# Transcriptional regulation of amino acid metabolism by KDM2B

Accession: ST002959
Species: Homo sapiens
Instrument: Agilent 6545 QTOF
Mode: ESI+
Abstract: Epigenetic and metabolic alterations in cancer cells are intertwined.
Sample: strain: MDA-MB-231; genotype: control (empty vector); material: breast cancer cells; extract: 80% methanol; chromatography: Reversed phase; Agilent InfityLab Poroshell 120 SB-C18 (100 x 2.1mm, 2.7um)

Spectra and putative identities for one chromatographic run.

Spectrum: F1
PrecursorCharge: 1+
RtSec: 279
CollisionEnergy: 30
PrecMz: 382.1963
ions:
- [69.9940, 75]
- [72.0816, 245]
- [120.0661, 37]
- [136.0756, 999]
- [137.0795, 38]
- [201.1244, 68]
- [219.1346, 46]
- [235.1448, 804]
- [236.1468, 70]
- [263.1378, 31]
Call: Fragments: 235.1448 C13H19N2O2+, 136.0756 C8H10NO+. Likely formula C18H27N3O6 ([M+H]+, ion C18H28N3O6+). Class: Polypeptides.
Ranked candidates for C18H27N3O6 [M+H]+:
Tyr-Val-Thr, CC(C)C(NC(=O)C(N)Cc1ccc(O)cc1)C(=O)NC(C(=O)O)C(C)O 48%
none of these 52%

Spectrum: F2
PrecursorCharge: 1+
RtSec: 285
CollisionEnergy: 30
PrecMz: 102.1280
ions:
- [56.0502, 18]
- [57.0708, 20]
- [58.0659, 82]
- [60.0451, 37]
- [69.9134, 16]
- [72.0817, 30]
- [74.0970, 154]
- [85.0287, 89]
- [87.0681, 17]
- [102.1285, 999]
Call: Peaks explained: 74.0970 C4H12N+, 72.0817 C4H10N+, 58.0659 C3H8N+, 57.0708 C4H9+. Likely formula C6H15N ([M+H]+, ion C6H16N+). Class: Organonitrogen compounds.
Ranked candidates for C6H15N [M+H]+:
Triethylamine, CCN(CC)CC 52%
hexylamine, CCCCCCN 5%
none of these 43%

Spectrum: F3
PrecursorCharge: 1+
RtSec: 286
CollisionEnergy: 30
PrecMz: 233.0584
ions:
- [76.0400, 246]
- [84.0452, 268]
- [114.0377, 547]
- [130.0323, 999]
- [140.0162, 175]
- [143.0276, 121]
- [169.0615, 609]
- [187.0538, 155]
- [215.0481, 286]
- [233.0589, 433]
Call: Peaks explained: 169.0615 C7H9N2O3+, 130.0323 C5H8NOS+, 114.0377 C5H8NS+. Composition C8H13N2O4S+; not identified further. Class: Carboxylic acids and derivatives.

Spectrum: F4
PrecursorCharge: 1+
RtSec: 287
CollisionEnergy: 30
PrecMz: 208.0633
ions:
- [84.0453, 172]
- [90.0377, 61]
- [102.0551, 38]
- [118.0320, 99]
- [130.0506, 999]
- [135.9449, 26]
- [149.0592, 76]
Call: Likely formula C7H13NO4S ([M+H]+, ion C7H14NO4S+). Class: Carboxylic acids and derivatives.

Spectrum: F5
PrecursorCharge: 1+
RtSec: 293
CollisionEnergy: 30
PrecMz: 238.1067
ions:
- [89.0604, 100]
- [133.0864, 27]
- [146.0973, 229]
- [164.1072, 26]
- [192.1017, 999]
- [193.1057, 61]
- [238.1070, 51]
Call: Fragments: 192.1017 C11H14NO2+, 146.0973 C10H12N+, 89.0604 C4H9O2+. Likely formula C12H15NO4 ([M+H]+, ion C12H16NO4+). Class: Carboxylic acids and derivatives.
Ranked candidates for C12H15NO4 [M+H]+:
1-carboxyethylphenylalanine, CC(NC(Cc1ccccc1)C(=O)O)C(=O)O 30%
none of these 70%

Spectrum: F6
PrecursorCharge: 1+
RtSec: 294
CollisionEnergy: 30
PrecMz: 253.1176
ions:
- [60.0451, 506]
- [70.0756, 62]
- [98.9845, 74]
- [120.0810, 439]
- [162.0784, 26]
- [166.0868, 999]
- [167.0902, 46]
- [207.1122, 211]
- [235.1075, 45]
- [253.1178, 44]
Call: Assigned ions: 235.1075 C12H15N2O3+, 166.0868 C9H12NO2+, 120.0810 C8H10N+, 60.0451 C2H6NO+. Ser-phe, NC(CO)C(=O)NC(Cc1ccccc1)C(=O)O or a close isomer (C12H16N2O4, [M+H]+).
Ranked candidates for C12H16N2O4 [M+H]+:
Ser-phe, NC(CO)C(=O)NC(Cc1ccccc1)C(=O)O 92%
none of these 8%

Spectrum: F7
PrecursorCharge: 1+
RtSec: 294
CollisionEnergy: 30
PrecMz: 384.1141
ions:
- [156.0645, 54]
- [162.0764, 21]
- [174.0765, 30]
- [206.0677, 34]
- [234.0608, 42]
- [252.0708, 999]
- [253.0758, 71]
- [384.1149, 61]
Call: Fragments: 234.0608 C8H12NO7+, 206.0677 C8H8N5O2+, 162.0764 C6H12NO4+. Level 2: S-N6-succinyladenosine | C14H17N5O8 | [M+H]+ | O=C(O)CC(Nc1ncnc2c1ncn2C1OC(CO)C(O)C1O)C(=O)O. Compound class: Purine nucleosides.

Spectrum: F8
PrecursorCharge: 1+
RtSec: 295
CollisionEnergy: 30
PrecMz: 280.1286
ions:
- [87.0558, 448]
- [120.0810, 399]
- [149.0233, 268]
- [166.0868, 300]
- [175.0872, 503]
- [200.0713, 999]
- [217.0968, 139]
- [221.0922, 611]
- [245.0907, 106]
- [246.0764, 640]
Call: Diagnostic: 120.0810 phenylalanine immonium. [M+H]+, C13H17N3O4, NC(=O)CC(N)C(=O)NC(Cc1ccccc1)C(=O)O, asparaginyl-phenylalanine [level 2]

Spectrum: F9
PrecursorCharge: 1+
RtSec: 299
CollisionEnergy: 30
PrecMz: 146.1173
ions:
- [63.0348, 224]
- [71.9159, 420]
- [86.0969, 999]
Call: Composition C7H16NO2+; not identified further. Class: Carboxylic acids and derivatives.

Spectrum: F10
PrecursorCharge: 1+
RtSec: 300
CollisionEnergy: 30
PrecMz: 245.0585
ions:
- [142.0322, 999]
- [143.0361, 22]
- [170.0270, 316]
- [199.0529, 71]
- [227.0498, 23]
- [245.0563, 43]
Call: Peaks explained: 170.0270 C7H8NO2S+, 142.0322 C6H8NOS+. Composition C9H13N2O4S+; not identified further. Class: Carboxylic acids and derivatives.

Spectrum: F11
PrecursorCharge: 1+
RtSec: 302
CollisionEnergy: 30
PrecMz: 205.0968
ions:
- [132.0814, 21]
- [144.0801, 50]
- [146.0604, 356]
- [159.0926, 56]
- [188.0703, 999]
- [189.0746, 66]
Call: Losses: H3N (ammonia) to 188.0703, CH2O2 (formic acid (or H2O + CO)) to 159.0926. Characteristic ions: 159.0926 tryptophan immonium. Tryptophan, C11H12N2O2, [M+H]+, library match (level 2). SMILES NC(Cc1c[nH]c2ccccc12)C(=O)O The isomer O=C(O)CNCc1c[nH]c2ccccc12 fits about as well.

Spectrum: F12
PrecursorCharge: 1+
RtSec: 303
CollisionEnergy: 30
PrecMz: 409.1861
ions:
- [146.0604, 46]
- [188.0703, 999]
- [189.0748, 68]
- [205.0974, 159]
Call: Assigned ions: 205.0974 C11H13N2O2+, 188.0703 C11H10NO2+, 146.0604 C9H8NO+. Composition C22H25N4O4+; not identified further. Class: Indoles and derivatives.
Ranked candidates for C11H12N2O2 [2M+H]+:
Tryptophan, NC(Cc1c[nH]c2ccccc12)C(=O)O 30%
none of these 70%

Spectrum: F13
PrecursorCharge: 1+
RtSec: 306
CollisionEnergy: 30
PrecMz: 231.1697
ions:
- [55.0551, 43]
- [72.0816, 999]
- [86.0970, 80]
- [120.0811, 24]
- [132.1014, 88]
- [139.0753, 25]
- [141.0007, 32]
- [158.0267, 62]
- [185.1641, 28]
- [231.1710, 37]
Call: Assigned ions: 132.1014 C6H14NO2+, 86.0970 C5H12N+, 72.0816 C4H10N+, 55.0551 C4H7+. Likely formula C11H22N2O3 ([M+H]+, ion C11H23N2O3+). Class: Carboxylic acids and derivatives.
Ranked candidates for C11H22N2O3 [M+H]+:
Valylleucine, CC(C)CC(NC(=O)C(N)C(C)C)C(=O)O 8%
ValylIsoleucine, CCC(C)C(NC(=O)C(N)C(C)C)C(=O)O 5%
none of these 87%

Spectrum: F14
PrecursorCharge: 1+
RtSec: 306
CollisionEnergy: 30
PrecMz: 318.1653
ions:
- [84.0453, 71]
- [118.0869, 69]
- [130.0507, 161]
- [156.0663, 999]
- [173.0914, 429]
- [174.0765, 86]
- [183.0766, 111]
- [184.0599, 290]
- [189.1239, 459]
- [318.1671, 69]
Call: Assigned ions: 189.1239 C8H17N2O3+, 183.0766 C8H11N2O3+, 174.0765 C7H12NO4+, 156.0663 C7H10NO3+, 130.0507 C5H8NO3+, 84.0453 C4H6NO+. Likely formula C13H23N3O6 ([M+H]+, ion C13H24N3O6+). Class: Carboxylic acids and derivatives.
Ranked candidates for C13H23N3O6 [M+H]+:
CC(NC(CCC(N)=O)C(=O)O)C(=O)NC(C(=O)O)C(C)C (in silico) 15%
none of these 85%

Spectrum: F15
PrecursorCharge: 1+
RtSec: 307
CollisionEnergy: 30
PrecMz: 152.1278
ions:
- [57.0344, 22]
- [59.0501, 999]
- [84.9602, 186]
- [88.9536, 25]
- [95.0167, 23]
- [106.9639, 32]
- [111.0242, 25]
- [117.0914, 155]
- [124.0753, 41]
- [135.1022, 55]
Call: Assigned ions: 117.0914 C6H13O2+, 59.0501 C3H7O+. Likely formula C6H14O3 ([M+NH4]+, ion C6H18NO3+). Class: Organooxygen compounds.
Ranked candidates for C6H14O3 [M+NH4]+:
poly(propylene glycol) macromolecule, CC(O)COC(C)CO 12%
1,1'-oxydi-2-propanol, CC(O)COCC(C)O 12%
3-(3-hydroxypropoxy)propan-1-ol, OCCCOCCCO 4%
none of these 72%

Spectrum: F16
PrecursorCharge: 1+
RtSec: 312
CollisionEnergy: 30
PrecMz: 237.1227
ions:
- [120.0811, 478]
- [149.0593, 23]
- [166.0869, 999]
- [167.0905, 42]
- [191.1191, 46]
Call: Fragment formulas: 191.1191 C11H15N2O+, 166.0869 C9H12NO2+, 120.0811 C8H10N+. Likely formula C12H16N2O3 ([M+H]+, ion C12H17N2O3+). Class: Carboxylic acids and derivatives.
Ranked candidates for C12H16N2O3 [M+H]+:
Ala-phe, CC(N)C(=O)NC(Cc1ccccc1)C(=O)O 30%
none of these 70%

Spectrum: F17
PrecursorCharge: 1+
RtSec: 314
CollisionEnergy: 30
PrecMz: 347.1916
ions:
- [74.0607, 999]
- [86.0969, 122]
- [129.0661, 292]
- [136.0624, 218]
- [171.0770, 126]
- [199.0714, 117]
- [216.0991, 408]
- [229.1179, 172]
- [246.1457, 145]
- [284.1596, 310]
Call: Fragment formulas: 216.0991 C8H14N3O4+, 74.0607 C3H8NO+. Likely formula C14H26N4O6 ([M+H]+, ion C14H27N4O6+). Class: Polypeptides.

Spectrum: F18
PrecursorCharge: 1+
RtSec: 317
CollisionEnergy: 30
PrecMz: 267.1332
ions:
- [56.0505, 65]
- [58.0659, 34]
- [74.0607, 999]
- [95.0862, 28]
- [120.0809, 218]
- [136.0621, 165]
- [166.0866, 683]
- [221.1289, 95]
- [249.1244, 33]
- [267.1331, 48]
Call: Main product ions: 221.1289 C12H17N2O2+, 166.0866 C9H12NO2+, 120.0809 C8H10N+, 74.0607 C3H8NO+, 58.0659 C3H8N+, 56.0505 C3H6N+. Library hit: H-Thr-Phe-OH; C13H18N2O4; [M+H]+; CC(O)C(N)C(=O)NC(Cc1ccccc1)C(=O)O. (Organic acids and derivatives / Carboxylic acids and derivatives)

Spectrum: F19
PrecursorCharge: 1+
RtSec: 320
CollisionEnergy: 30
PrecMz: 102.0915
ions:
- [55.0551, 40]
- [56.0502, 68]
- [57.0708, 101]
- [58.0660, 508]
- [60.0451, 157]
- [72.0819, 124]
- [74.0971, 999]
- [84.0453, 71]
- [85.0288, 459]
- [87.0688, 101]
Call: Peaks explained: 74.0971 C4H12N+, 60.0451 C2H6NO+, 58.0660 C3H8N+. Composition C5H12NO+; not identified further.

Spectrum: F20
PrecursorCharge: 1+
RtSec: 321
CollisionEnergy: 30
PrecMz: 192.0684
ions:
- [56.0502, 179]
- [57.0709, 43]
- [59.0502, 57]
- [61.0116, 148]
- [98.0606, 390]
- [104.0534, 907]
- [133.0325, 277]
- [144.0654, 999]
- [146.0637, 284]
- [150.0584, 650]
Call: Fragment formulas: 150.0584 C5H12NO2S+, 144.0654 C6H10NO3+, 104.0534 C4H10NS+, 98.0606 C5H8NO+. C7H13NO3S, seen as [M+H]+. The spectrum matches N-acetyl-dl-methionine, CSCCC(NC(C)=O)C(=O)O (MSI level 2). Ambiguous: CCCC(=O)NC(CS)C(=O)O fits too. Belongs to Carboxylic acids and derivatives.

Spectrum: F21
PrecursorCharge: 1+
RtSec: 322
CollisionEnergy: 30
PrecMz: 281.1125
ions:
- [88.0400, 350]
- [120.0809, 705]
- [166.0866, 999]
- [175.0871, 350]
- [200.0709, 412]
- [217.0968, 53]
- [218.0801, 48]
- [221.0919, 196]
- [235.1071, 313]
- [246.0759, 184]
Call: Marker ions: 120.0809 phenylalanine immonium. Level 2: Asp-Phe | C13H16N2O5 | [M+H]+ | NC(CC(=O)O)C(O)=NC(Cc1ccccc1)C(=O)O. Compound class: Organic acids and derivatives > Carboxylic acids and derivatives.

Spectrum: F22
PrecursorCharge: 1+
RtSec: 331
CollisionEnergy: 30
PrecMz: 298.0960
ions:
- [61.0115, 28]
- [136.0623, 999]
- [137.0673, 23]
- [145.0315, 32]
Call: Fragments: 145.0315 C6H9O2S+, 136.0623 C5H6N5+, 61.0115 C2H5S+. C11H15N5O3S, seen as [M+H]+. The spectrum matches 5'-methylthioadenosine, CSCC1OC(n2cnc3c(N)ncnc32)C(O)C1O (MSI level 2).

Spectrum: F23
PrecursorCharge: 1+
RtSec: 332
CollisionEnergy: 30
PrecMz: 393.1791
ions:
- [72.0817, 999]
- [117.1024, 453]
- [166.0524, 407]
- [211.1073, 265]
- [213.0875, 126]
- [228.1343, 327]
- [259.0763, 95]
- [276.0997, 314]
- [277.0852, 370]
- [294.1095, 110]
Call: Peaks explained: 277.0852 C10H17N2O5S+, 259.0763 C10H15N2O4S+, 228.1343 C10H18N3O3+, 213.0875 C9H13N2O4+, 117.1024 C5H13N2O+, 72.0817 C4H10N+. Likely formula C15H28N4O6S ([M+H]+, ion C15H29N4O6S+). Class: Polypeptides.
Ranked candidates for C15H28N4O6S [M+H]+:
CC(C)C(N)C(=O)NC(CCC(N)=O)C(=O)NC(CCS(C)=O)C(=O)O (in silico) 22%
none of these 78%

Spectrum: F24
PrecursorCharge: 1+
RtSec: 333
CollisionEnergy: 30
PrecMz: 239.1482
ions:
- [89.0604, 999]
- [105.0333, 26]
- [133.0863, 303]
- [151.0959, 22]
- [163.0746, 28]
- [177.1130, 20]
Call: Main product ions: 133.0863 C6H13O3+, 89.0604 C4H9O2+. Composition C10H23O6+; not identified further. Class: Organooxygen compounds.

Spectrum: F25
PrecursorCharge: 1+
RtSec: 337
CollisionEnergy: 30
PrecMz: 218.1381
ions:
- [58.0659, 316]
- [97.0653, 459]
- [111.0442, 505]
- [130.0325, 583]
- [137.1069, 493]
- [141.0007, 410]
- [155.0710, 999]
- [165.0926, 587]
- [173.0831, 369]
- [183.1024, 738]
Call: Main product ions: 183.1024 C10H15O3+, 155.0710 C8H11O3+, 111.0442 C6H7O2+, 97.0653 C6H9O+. Composition C10H20NO4+; not identified further.

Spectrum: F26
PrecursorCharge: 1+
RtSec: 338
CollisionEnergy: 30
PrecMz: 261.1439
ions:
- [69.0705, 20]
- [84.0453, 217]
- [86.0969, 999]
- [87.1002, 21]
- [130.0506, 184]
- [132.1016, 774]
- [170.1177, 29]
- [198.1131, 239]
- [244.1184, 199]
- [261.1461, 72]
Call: Peaks explained: 198.1131 C10H16NO3+, 132.1016 C6H14NO2+, 86.0969 C5H12N+. [M+H]+, C11H20N2O5, CC(C)CC(NC(=O)CCC(N)C(=O)O)C(=O)O, gamma-Glutamylleucine [level 2] No standard was run, so an isomer is possible.

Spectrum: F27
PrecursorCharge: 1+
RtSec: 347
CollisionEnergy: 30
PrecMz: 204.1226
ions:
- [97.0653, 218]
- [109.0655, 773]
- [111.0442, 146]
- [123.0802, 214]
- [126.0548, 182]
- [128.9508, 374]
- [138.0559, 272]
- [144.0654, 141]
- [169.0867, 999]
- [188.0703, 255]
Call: Peaks explained: 169.0867 C9H13O3+, 123.0802 C8H11O+, 109.0655 C7H9O+, 97.0653 C6H9O+. Composition C9H18NO4+; not identified further.

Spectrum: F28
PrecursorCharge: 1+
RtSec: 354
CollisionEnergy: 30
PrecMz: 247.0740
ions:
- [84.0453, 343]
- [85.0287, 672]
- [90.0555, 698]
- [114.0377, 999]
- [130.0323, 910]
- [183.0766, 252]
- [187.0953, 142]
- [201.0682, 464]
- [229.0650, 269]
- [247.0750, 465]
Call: Main product ions: 130.0323 C5H8NOS+, 114.0377 C5H8NS+. Composition C9H15N2O4S+; not identified further. Class: Carboxylic acids and derivatives.

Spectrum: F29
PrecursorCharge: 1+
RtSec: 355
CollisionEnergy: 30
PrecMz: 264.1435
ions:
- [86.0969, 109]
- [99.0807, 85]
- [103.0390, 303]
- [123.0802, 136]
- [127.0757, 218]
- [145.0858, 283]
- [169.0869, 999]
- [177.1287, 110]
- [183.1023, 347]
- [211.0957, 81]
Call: Assigned ions: 183.1023 C10H15O3+, 169.0869 C9H13O3+, 145.0858 C7H13O3+, 127.0757 C7H11O2+, 123.0802 C8H11O+, 103.0390 C4H7O3+. Likely formula C11H18O6 ([M+NH4]+, ion C11H22NO6+).

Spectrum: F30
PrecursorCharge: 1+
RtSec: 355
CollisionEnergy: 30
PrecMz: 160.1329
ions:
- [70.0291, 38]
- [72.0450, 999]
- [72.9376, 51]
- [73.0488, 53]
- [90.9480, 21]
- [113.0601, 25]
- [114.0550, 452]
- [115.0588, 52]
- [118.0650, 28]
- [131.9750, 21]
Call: Composition C8H18NO2+; not identified further.
